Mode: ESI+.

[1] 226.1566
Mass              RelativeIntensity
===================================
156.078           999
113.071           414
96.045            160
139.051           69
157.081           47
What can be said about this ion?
Ion C11H20N3O2+, likely [M+H]+ of C11H19N3O2; structure open. Retention 252 s.
Possible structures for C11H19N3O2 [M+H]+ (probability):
- CCCC(C)C1(CC)C(=N)NC(O)=NC1=O (38%)
- something else (62%)
Peaks:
- 96.045 = C5H6NO+
- 113.071 = C5H9N2O+
- 139.051 = C6H7N2O2+ loss of C5H13N
- 156.078 = C6H10N3O2+ loss of C5H10

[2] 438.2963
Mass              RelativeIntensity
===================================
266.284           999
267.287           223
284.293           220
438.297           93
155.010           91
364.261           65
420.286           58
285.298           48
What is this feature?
[M+H]+ of LPE O-16:1, C21H44NO6P; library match, given at the level the spectrum supports. Retention 433 s.
Peaks:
- 155.010 = C3H8O5P+
- 266.284 = C18H36N+
- 284.293 = C18H38NO+
- 364.261 = C18H39NO4P+ loss of C3H6O2
- 420.286 = C21H43NO5P+ loss of H2O
- 438.297 = C21H45NO6P+ precursor

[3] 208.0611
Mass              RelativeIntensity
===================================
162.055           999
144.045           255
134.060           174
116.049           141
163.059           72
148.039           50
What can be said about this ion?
Ion C10H10NO4+, likely [M+H]+ of C10H9NO4; structure open. Retention 216 s.
Possible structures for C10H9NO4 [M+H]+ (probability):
- 2-(7-hydroxy-2-oxo-1,3-dihydroindol-3-yl)acetic acid, O=C(O)CC1C(=O)Nc2c(O)cccc21 (14%)
- 2-(6-hydroxy-2-oxo-1,3-dihydroindol-3-yl)acetic acid, O=C(O)CC1C(=O)Nc2cc(O)ccc21 (5%)
- 2-(5-hydroxy-2-oxo-1,3-dihydroindol-3-yl)acetic acid, O=C(O)CC1C(=O)Nc2ccc(O)cc21 (in silico) (3%)
- something else (78%)
Peaks:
- 116.049 = C8H6N+ loss of C2H4O4
- 134.060 = C8H8NO+ loss of C2H2O3
- 144.045 = C9H6NO+ loss of CH2O2 + H2O
- 148.039 = C8H6NO2+ loss of C2H4O2
- 162.055 = C9H8NO2+ loss of CH2O2

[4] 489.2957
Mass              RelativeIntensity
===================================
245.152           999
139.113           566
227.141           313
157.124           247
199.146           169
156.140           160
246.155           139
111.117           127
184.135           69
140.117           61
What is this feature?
Composition C22H41N4O8+; not identified further. Class: Carboxylic acids and derivatives. Retention 301 s.
Peaks:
- 111.117 = C8H15+
- 139.113 = C9H15O+
- 157.124 = C9H17O2+
- 184.135 = C10H18NO2+

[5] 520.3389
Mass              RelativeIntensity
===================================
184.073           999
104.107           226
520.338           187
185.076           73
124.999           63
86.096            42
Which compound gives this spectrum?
LPC 18:2, C26H50NO7P, [M+H]+; lysophosphatidylcholine by its class-specific fragments. Retention 413 s.
Peaks:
- 86.096 = C5H12N+
- 104.107 = C5H14NO+
- 124.999 = C2H6O4P+
- 520.338 = C26H51NO7P+ precursor

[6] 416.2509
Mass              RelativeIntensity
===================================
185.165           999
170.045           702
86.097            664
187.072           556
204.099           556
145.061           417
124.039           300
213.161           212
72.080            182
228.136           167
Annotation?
Ion C18H34N5O6+, likely [M+H]+ of C18H33N5O6; structure open. Retention 206 s.
Peaks:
- 72.080 = C4H10N+
- 86.097 = C5H12N+
- 124.039 = C6H6NO2+
- 145.061 = C5H9N2O3+
- 185.165 = C10H21N2O+
- 187.072 = C7H11N2O4+

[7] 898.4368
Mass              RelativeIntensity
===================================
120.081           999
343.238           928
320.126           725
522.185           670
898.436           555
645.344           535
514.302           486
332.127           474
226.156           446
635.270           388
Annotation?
Not annotated. Retention 280 s.

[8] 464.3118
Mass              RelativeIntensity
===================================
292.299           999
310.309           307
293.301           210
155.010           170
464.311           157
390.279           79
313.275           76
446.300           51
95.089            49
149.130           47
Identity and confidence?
Ion C23H47NO6P+, likely [M+H]+ of C23H46NO6P; structure open. Retention 443 s.
Possible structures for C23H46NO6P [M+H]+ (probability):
- CCCCCC=CCC=CCCCCCCCCNCCOP(=O)(O)OCC(O)CO (in silico) (14%)
- something else (86%)
Peaks:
- 149.130 = C11H17+
- 155.010 = C3H8O5P+
- 292.299 = C20H38N+
- 310.309 = C20H40NO+
- 313.275 = C19H37O3+
- 390.279 = C20H41NO4P+ loss of C3H6O2
- 446.300 = C23H45NO5P+ loss of H2O
- 464.311 = C23H47NO6P+ precursor

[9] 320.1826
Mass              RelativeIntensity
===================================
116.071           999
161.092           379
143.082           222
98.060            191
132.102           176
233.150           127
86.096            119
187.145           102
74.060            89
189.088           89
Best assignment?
Ion C13H26N3O6+, likely [M+H]+ of C13H25N3O6; structure open. Retention 186 s.
Possible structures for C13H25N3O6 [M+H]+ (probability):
- Ser-Thr-Ile, CCC(C)C(NC(=O)C(NC(=O)C(N)CO)C(C)O)C(=O)O (11%)
- Ser-Thr-Leu, CC(C)CC(NC(=O)C(NC(=O)C(N)CO)C(C)O)C(=O)O (10%)
- something else (79%)
Peaks:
- 74.060 = C3H8NO+
- 86.096 = C5H12N+
- 98.060 = C5H8NO+
- 116.071 = C5H10NO2+
- 132.102 = C6H14NO2+
- 143.082 = C6H11N2O2+
- 161.092 = C6H13N2O3+
- 187.145 = C9H19N2O2+
- 189.088 = C7H13N2O4+
- 233.150 = C10H21N2O4+ loss of C3H5NO2

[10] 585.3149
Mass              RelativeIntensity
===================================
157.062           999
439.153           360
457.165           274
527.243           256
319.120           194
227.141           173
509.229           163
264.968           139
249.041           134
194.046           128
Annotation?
No annotation. Retention 296 s.

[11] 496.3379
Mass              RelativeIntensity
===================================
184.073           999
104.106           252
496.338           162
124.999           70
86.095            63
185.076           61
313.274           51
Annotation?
lysophosphatidylcholine; LPC 16:0; C24H50NO7P; [M+H]+. Retention 426 s.
Peaks:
- 86.095 = C5H12N+
- 104.106 = C5H14NO+
- 124.999 = C2H6O4P+
- 184.073 = C5H15NO4P+
- 313.274 = C19H37O3+
- 496.338 = C24H51NO7P+ precursor

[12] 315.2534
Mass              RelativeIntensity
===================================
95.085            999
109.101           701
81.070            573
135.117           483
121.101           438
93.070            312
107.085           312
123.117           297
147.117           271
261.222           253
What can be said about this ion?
Ion C18H35O4+, likely [M+H]+ of C18H34O4; structure open. Retention 370 s.
Possible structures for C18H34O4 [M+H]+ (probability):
- 18-hydroxy-(9,10)-epoxy-octadecanoate, O=C(O)CCCCCCCC1OC1CCCCCCCCO (11%)
- something else (89%)
Peaks:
- 81.070 = C6H9+
- 93.070 = C7H9+
- 95.085 = C7H11+
- 107.085 = C8H11+
- 109.101 = C8H13+
- 121.101 = C9H13+
- 123.117 = C9H15+
- 135.117 = C10H15+
- 147.117 = C11H15+
- 261.222 = C18H29O+ loss of 3 H2O

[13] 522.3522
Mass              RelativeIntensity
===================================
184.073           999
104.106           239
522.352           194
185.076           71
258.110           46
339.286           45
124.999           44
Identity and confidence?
Lipid: LPC 18:1 (C26H52NO7P, [M+H]+). Retention 437 s.
Peaks:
- 104.106 = C5H14NO+
- 124.999 = C2H6O4P+
- 184.073 = C5H15NO4P+
- 339.286 = C21H39O3+
- 522.352 = C26H53NO7P+ precursor

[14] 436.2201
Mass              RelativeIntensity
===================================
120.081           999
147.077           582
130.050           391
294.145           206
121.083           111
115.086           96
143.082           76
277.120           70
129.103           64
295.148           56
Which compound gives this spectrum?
Ion C20H30N5O6+, likely [M+H]+ of C20H29N5O6; structure open. Class: Polypeptides. Retention 204 s.
Possible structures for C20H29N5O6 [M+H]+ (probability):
- CC(N)C(=O)NC(C)C(=O)NC(Cc1ccccc1)C(=O)NC(CCC(N)=O)C(=O)O (in silico) (20%)
- something else (80%)
Peaks:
- 115.086 = C5H11N2O+
- 120.081 = C8H10N+
- 129.103 = C6H13N2O+
- 130.050 = C5H8NO3+
- 143.082 = C6H11N2O2+
- 147.077 = C5H11N2O3+

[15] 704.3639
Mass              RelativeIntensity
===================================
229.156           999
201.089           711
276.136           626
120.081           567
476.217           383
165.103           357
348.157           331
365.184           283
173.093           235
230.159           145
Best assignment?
Ion C33H50N7O10+, likely [M+H]+ of C33H49N7O10; structure open. Retention 263 s.
Peaks:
- 120.081 = C8H10N+
- 165.103 = C9H13N2O+
- 173.093 = C7H13N2O3+
- 476.217 = C22H30N5O7+

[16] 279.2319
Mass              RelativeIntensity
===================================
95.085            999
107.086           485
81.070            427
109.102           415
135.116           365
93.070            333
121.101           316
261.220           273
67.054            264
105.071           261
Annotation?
Composition C18H31O2+; not identified further. Retention 369 s.
Peaks:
- 67.054 = C5H7+
- 81.070 = C6H9+
- 93.070 = C7H9+
- 95.085 = C7H11+
- 105.071 = C8H9+
- 107.086 = C8H11+
- 109.102 = C8H13+
- 121.101 = C9H13+
- 135.116 = C10H15+
- 261.220 = C18H29O+ loss of H2O

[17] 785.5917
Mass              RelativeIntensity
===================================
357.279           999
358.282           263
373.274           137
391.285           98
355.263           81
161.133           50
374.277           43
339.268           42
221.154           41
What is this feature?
Composition C48H81O8+; not identified further. Class: Steroids and steroid derivatives. Retention 363 s.
Possible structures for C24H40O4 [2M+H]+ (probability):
- Deoxycholic acid, CC(CCC(=O)O)C1CCC2C3CCC4CC(O)CCC4(C)C3CC(O)C12C (30%)
- ChenoDeoxyCholic acid, CC(CCC(=O)O)C1CCC2C3C(O)CC4CC(O)CCC4(C)C3CCC12C (13%)
- Hyodeoxycholic acid, CC(CCC(=O)O)C1CCC2C3CC(O)C4CC(O)CCC4(C)C3CCC12C (5%)
- CC(CCC(=O)O)C1CCC2C3CCC4CC(O)CCC4(C)C3C(O)CC12C (4%)
- 1beta,3alpha-Dihydroxy-5beta-cholan-24-oic Acid, CC(CCC(=O)O)C1CCC2C3CCC4CC(O)CC(O)C4(C)C3CCC12C (3%)
- something else (45%)
Peaks:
- 161.133 = C12H17+
- 221.154 = C14H21O2+
- 339.268 = C24H35O+
- 355.263 = C24H35O2+
- 357.279 = C24H37O2+
- 373.274 = C24H37O3+
- 391.285 = C24H39O4+

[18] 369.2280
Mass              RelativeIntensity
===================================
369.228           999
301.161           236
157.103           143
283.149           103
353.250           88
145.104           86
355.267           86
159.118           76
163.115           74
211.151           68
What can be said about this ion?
Unassigned. Retention 299 s.

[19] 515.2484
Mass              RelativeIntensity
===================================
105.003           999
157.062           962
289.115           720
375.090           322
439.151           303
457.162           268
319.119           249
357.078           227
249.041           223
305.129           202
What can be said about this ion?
No annotation. Retention 308 s.

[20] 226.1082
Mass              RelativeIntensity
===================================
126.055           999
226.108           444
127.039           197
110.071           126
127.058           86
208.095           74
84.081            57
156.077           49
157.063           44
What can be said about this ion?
Ion C11H16NO4+, likely [M+H]+ of C11H15NO4; structure open. Retention 198 s.
Possible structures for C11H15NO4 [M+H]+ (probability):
- 5-(3-hydroxy-2-methyl-4-oxo-1-pyridinyl)pentanoic acid, Cc1c(O)c(=O)ccn1CCCCC(=O)O (22%)
- something else (78%)
Peaks:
- 84.081 = C5H10N+
- 126.055 = C6H8NO2+
- 127.039 = C6H7O3+ loss of C5H9NO
- 208.095 = C11H14NO3+ loss of H2O
- 226.108 = C11H16NO4+ precursor

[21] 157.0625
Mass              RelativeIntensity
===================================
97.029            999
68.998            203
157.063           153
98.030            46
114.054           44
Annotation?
Composition C6H9N2O3+; not identified further. Possibly formed in the source. Retention 294 s.
Peaks:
- 68.998 = C3HO2+ loss of C3H8N2O
- 97.029 = C5H5O2+ loss of CH4N2O
- 114.054 = C5H8NO2+ loss of HNCO

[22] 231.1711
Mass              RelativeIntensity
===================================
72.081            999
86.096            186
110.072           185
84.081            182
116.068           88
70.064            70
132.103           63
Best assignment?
Ion C11H23N2O3+, likely [M+H]+ of C11H22N2O3; structure open. Retention 207 s.
Peaks:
- 70.064 = C4H8N+
- 72.081 = C4H10N+
- 84.081 = C5H10N+
- 86.096 = C5H12N+
- 132.103 = C6H14NO2+ loss of C5H9NO

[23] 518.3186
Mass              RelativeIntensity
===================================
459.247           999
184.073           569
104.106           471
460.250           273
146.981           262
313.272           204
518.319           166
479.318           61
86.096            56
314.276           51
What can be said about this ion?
Level 3: C24H50NO7P | [M+Na]+ | LPC 16:0 or isomer. Retention 426 s.
Peaks:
- 86.096 = C5H12N+
- 104.106 = C5H14NO+
- 146.981 = C2H5NaO4P+
- 313.272 = C19H37O3+
- 459.247 = C21H41NaO7P+ loss of C3H9N
- 518.319 = C24H50NNaO7P+ precursor

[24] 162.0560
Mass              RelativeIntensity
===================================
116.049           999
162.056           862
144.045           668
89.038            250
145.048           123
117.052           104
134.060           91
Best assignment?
Ion C9H8NO2+, likely [M+H]+ of C9H7NO2; structure open. Class: Quinolines and derivatives. Retention 239 s.
Peaks:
- 89.038 = C7H5+ loss of C2H3NO2
- 116.049 = C8H6N+ loss of CH2O2
- 134.060 = C8H8NO+ loss of CO
- 144.045 = C9H6NO+ loss of H2O
- 162.056 = C9H8NO2+ precursor

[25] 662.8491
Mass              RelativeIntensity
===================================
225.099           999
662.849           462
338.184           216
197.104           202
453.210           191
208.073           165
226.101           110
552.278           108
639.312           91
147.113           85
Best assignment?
No confident match or formula. Retention 216 s.

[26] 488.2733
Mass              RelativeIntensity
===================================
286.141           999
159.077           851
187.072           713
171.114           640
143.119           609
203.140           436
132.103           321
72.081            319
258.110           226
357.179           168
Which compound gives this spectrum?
Ion C21H38N5O8+, likely [M+H]+ of C21H37N5O8; structure open. Class: Carboxylic acids and derivatives. Retention 232 s.
Possible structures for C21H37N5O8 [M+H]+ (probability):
- CC(C)CC(NC(=O)C(C)NC(=O)C(CC(=O)O)NC(=O)C(C)NC(=O)C(N)C(C)C)C(=O)O (in silico) (10%)
- something else (90%)
Peaks:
- 72.081 = C4H10N+
- 132.103 = C6H14NO2+
- 143.119 = C7H15N2O+
- 159.077 = C6H11N2O3+
- 171.114 = C8H15N2O2+
- 187.072 = C7H11N2O4+
- 203.140 = C9H19N2O3+
- 286.141 = C12H20N3O5+

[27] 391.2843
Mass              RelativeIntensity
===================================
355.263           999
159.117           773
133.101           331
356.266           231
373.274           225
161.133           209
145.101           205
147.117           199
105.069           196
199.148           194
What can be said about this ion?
Ion formula probably C24H39O4+. Possibly formed in the source. Retention 366 s.
Peaks:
- 105.069 = C8H9+
- 133.101 = C10H13+
- 145.101 = C11H13+
- 147.117 = C11H15+
- 159.117 = C12H15+
- 161.133 = C12H17+
- 199.148 = C15H19+
- 355.263 = C24H35O2+ loss of 2 H2O
- 373.274 = C24H37O3+ loss of H2O

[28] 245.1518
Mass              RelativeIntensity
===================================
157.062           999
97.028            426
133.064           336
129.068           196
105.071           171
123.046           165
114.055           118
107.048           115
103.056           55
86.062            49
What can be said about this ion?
Composition C11H21N2O4+; not identified further. Retention 296 s.
Peaks:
- 97.028 = C5H5O2+
- 105.071 = C8H9+
- 107.048 = C7H7O+
- 114.055 = C5H8NO2+
- 133.064 = C9H9O+
- 157.062 = C6H9N2O3+ loss of C5H12O

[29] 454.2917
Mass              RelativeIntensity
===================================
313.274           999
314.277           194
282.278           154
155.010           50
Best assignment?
Level 3: LPE 16:0 | C21H44NO7P | [M+H]+. Retention 421 s.
Peaks:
- 155.010 = C3H8O5P+
- 282.278 = C18H36NO+
- 313.274 = C19H37O3+

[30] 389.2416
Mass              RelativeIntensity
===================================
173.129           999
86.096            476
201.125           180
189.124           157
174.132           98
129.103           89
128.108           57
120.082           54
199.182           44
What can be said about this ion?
Ion C17H33N4O6+, likely [M+H]+ of C17H32N4O6; structure open. Retention 244 s.
Possible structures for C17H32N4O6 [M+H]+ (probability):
- CC(C)CC(NC(=O)C(N)CO)C(=O)NC(CC(C)C)C(=O)NCC(=O)O (in silico) (12%)
- CCC(C)C(NC(=O)C(N)CO)C(=O)NC(CC(C)C)C(=O)NCC(=O)O (in silico) (3%)
- something else (85%)
Peaks:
- 86.096 = C5H12N+
- 120.082 = C8H10N+
- 128.108 = C7H14NO+
- 129.103 = C6H13N2O+
- 173.129 = C8H17N2O2+
- 189.124 = C8H17N2O3+
- 199.182 = C11H23N2O+

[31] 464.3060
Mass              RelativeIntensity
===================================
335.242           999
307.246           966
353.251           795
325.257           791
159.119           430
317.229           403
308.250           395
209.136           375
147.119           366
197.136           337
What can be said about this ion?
Composition C26H42NO6+; not identified further. Retention 293 s.
Peaks:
- 209.136 = C9H21O5+
- 307.246 = C16H35O5+
- 335.242 = C17H35O6+
- 353.251 = C24H33O2+

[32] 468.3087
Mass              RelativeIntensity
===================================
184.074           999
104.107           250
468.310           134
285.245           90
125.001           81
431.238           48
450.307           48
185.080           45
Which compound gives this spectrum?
Level 3: LPC 14:0 | C22H46NO7P | [M+H]+. The spectrum gives chain length, not branching or attachment site. Retention 392 s.
Peaks:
- 104.107 = C5H14NO+
- 125.001 = C2H6O4P+
- 468.310 = C22H47NO7P+ precursor

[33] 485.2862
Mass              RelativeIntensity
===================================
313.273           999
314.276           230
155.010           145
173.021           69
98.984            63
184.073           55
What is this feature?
[M+H]+ of LPG 16:0, C22H45O9P; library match, given at the level the spectrum supports. Branching and the place of the chain on the backbone are not determined. Retention 444 s.
Peaks:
- 155.010 = C3H8O5P+
- 173.021 = C3H10O6P+
- 313.273 = C19H37O3+

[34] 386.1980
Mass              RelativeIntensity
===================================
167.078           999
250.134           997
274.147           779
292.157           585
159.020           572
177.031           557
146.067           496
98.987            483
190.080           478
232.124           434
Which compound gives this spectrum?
Unassigned. Retention 301 s.

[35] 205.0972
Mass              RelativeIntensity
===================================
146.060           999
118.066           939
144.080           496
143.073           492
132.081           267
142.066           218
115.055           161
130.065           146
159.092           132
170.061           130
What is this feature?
[M+H]+, C11H12N2O2, NC(Cc1c[nH]c2ccccc12)C(=O)O, Tryptophan [level 2]. Retention 183 s.
Peaks:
- 115.055 = C9H7+ loss of C2H6N2O2
- 118.066 = C8H8N+ loss of C3H5NO2
- 130.065 = C9H8N+ indolylmethyl (quinolinium)
- 132.081 = C9H10N+ loss of C2H3NO2
- 142.066 = C10H8N+ loss of CH5NO2
- 144.080 = C10H10N+ loss of CH3NO2
- 146.060 = C9H8NO+ loss of C2H5NO
- 159.092 = C10H11N2+ tryptophan immonium
- 170.061 = C11H8NO+ loss of H2O + NH3

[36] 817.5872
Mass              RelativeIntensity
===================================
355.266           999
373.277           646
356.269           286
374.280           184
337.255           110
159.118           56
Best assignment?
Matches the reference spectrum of Muricholic acid. Formula C24H40O5, ion [2M+H]+, structure CC(CCC(=O)O)C1CCC2C3C(O)C(O)C4CC(O)CCC4(C)C3CCC12C. The spectrum does not separate it from 1beta,3alpha,7alpha-Trihydroxy-5beta-cholan-24-oic Acid (CC(CCC(=O)O)C1CCC2C3C(O)CC4CC(O)CC(O)C4(C)C3CCC12C). Retention 312 s.
Peaks:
- 159.118 = C12H15+
- 355.266 = C24H35O2+
- 373.277 = C24H37O3+

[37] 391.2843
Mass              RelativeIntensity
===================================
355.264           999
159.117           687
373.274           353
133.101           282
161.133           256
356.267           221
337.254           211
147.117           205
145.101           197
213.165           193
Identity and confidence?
Composition C24H39O4+; not identified further. Possibly formed in the source. Retention 364 s.
Peaks:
- 133.101 = C10H13+
- 145.101 = C11H13+
- 147.117 = C11H15+
- 159.117 = C12H15+
- 161.133 = C12H17+
- 213.165 = C16H21+
- 337.254 = C24H33O+ loss of 3 H2O
- 355.264 = C24H35O2+ loss of 2 H2O
- 373.274 = C24H37O3+ loss of H2O

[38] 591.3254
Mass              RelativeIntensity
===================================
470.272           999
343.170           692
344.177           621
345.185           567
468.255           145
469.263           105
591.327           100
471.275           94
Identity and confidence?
No confident match or formula. Retention 288 s.

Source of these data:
Organism: Rattus norvegicus
Acquired on: impact
Preparation in this study: Cecal contents weighed and extracted with added solvent in deep-well plate; C18 reversed-phase UHPLC, Bruker maXis Impact, positive mode LC-MS/MS.
Material: cecal content
Method: C18 reversed-phase UHPLC, positive mode, Bruker maXis Impact
Tags: GNPS, Metabolomics
